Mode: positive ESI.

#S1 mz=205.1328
205.1318:100[C10H18N2NaO+ (precursor)] 178.1202:52[C9H17NNaO+ loss of HCN] 179.1229:7 196.1339:5 176.1015:3 203.1031:2 107.9719:2 160.0814:2 153.0665:2 133.0635:2
Identity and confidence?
The ion is C10H18N2NaO+. (p = 0.94). tR 3.7 min.

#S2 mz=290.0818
290.0798:100[C18H12NO3+ (precursor)] 262.0872:37[C17H12NO2+ loss of CO] 168.0452:35[C11H6NO+] 272.0688:19[C18H10NO2+ loss of H2O] 233.0849:18 261.0735:17 206.0974:15[C15H12N+ loss of C3O3] 216.0833:15[C16H10N+ loss of C2H2O3] 234.0915:13[C16H12NO+ loss of C2O2] 217.0853:12
Which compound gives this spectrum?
Likely formula C18H11NO3 ([M+H]+, ion C18H12NO3+). (p = 0.92). tR 4.2 min.
Structure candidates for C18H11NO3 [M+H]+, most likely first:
- O=C1C(=O)c2c([nH]c3ccccc23)C1=Cc1ccc(O)cc1 (21%)
- 6-hydroxy-4-(1H-indol-3-yl)naphthalene-1,2-dione, O=C1C=C(c2c[nH]c3ccccc23)c2cc(O)ccc2C1=O (3%)
- something else (76%)

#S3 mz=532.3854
532.3854:100[C28H54NO8+ (precursor)] 515.3556:51[C28H51O8+ loss of NH3] 516.3589:38[C27H50NO8+ loss of CH4] 403.2328:29[C20H35O8+] 233.1911:19[C16H25O+] 121.0624:14 277.2165:11[C18H29O2+] 165.0902:10[C10H13O2+] 133.0813:10 177.1104:9
Identity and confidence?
The ion is C28H54NO8+. Class: Benzene and substituted derivatives. (p = 1.00). tR 6.9 min.

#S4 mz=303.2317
303.2316:100[C20H31O2+ (precursor)] 189.1647:27[C14H21+] 147.1159:21[C11H15+] 147.0831:20 285.2276:15 181.1232:14[C11H17O2+] 163.1499:13[C12H19+] 145.0999:13[C11H13+] 107.0693:13 215.1439:12[C15H19O+ loss of C5H12O]
What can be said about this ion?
The ion is C20H31O2+. (p = 1.00). tR 8.8 min.

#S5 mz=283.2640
247.2428:100[C18H31+ loss of 2 H2O] 265.2531:82[C18H33O+ loss of H2O] 135.1167:35[C10H15+] 167.1420:32[C11H19O+] 149.1312:25[C11H17+] 205.1938:24[C15H25+ loss of C3H10O2] 283.2627:22[C18H35O2+ (precursor)] 177.1644:21 153.1261:20[C10H17O+] 248.2449:20
Best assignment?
The ion is C18H35O2+. (p = 1.00). tR 10.3 min.

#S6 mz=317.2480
317.2468:100[C21H33O2+ (precursor)] 133.1012:21[C10H13+] 285.2218:20[C20H29O+ loss of CH4O] 173.1329:19[C13H17+] 161.1317:18[C12H17+] 119.0854:12[C9H11+] 286.2247:11 161.0936:11 121.1001:11[C9H13+] 105.0691:11[C8H9+]
Annotation?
The ion is C21H33O2+. (p = 0.97). tR 10.3 min.

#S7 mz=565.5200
265.2531:100[C18H33O+] 283.2633:63[C18H35O2+] 247.2413:28[C18H31+] 266.2564:21 284.2670:15 547.5059:13[C36H67O3+ loss of H2O] 529.4966:12[C36H65O2+ loss of 2 H2O] 135.1155:10[C10H15+] 121.1006:9[C9H13+] 548.5070:7
Identity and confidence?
The ion is C36H69O4+. Class: Fatty Acyls. (p = 1.00). tR 10.3 min.

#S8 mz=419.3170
149.0235:100[C8H5O3+] 127.1476:12[C9H19+] 419.3188:12 150.0259:9 293.1723:8[C17H25O4+] 167.0324:7[C8H7O4+] 375.1885:6 276.1658:5 384.3700:5 70.9202:5
Best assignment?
Likely formula C26H42O4 ([M+H]+, ion C26H43O4+). Class: Benzene and substituted derivatives. (p = 0.95). tR 12.0 min.
Structure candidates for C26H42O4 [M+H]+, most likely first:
- Diisononyl phthalate, CC(C)CCCCCCOC(=O)c1ccccc1C(=O)OCCCCCCC(C)C (26%)
- Bis(3,5,5-trimethylhexyl) phthalate, CC(CCOC(=O)c1ccccc1C(=O)OCCC(C)CC(C)(C)C)CC(C)(C)C (11%)
- Di(2,6-dimethyl-4-heptyl) phthalate, CC(C)CC(CC(C)C)OC(=O)c1ccccc1C(=O)OC(CC(C)C)CC(C)C (9%)
- bis(2,6-dimethylheptan-2-yl) benzene-1,2-dicarboxylate, CC(C)CCCC(C)(C)OC(=O)c1ccccc1C(=O)OC(C)(C)CCCC(C)C (4%)
- bis(7-methyloctan-2-yl) benzene-1,2-dicarboxylate, CC(C)CCCCC(C)OC(=O)c1ccccc1C(=O)OC(C)CCCCC(C)C (3%)
- something else (47%)

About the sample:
Sample origin: Cyanobacteria
Instrument: maXis
Study design: A crude extract library of field-collected marine cyanobacteria from Panama and the Red Sea, profiled by LC-MS/MS for natural product discovery. Each run is a different field collection, with no designed comparison between groups.
Preparation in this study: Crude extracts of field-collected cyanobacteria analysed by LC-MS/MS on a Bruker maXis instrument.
Sample: material: field-collected marine cyanobacteria crude extract; method: maXis LC-MS/MS
Dataset: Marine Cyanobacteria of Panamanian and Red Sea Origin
